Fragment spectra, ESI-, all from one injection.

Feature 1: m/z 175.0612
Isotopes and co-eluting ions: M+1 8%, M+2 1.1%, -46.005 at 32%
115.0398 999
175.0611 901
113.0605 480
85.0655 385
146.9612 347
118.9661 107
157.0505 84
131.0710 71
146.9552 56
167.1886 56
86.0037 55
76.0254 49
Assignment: Level 2: 2-Isopropylmalic acid | C7H12O5 | [M-H]- | CC(C)C(O)(CC(=O)O)C(=O)O. Retention 13.2 min. CE 25.
Peak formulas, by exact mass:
- 85.0655 = C5H9O-
- 113.0605 = C6H9O2-
- 115.0398 = C5H7O3- from *C(O)(C(=O)O)C(C)C
- 131.0710 = C6H11O3-
- 157.0505 = C7H9O4-
- 175.0611 = C7H11O5- precursor

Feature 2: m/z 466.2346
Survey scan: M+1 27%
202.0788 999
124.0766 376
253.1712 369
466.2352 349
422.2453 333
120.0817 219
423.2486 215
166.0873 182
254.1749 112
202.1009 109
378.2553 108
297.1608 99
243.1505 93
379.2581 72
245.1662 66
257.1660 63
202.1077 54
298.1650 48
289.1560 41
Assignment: Likely formula C26H33N3O5 ([M-H]-, ion C26H32N3O5-). Estimated probability 0.95. Retention 13.4 min. CE 25.
Peak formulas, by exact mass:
- 120.0817 = C8H10N-
- 124.0766 = C7H10NO-
- 166.0873 = C9H12NO2-
- 243.1505 = C15H19N2O-
- 245.1662 = C15H21N2O-
- 253.1712 = C17H21N2-
- 257.1660 = C16H21N2O-
- 289.1560 = C16H21N2O3-
- 297.1608 = C18H21N2O2-
- 378.2553 = C24H32N3O-
- 466.2352 = C26H32N3O5- precursor

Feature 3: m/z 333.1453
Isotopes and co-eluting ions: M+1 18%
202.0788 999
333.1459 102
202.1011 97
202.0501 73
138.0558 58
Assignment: Formula C17H22N2O5 ([M-H]-), rings plus double bonds: 8. No structure assigned. Retention 13.7 min. CE 25.
Peak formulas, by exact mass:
- 138.0558 = C7H8NO2-
- 202.0501 = C11H8NO3-
- 333.1459 = C17H21N2O5- precursor

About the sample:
Species: Homo sapiens
Mass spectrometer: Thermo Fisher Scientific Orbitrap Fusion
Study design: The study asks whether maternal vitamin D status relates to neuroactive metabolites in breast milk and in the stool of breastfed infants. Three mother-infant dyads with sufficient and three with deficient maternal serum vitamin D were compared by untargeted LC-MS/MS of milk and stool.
Run details: clinical group: maternal vitamin D sufficient (25-D >45 ng/mL); material: infant stool; extract: methanol; chromatography: Reversed phase; Phenomenex Luna C18 (100 mm x 1 mm, 3-micron, 100 angstrom Pore); sample source: Infant Stool MS Ionization
Title: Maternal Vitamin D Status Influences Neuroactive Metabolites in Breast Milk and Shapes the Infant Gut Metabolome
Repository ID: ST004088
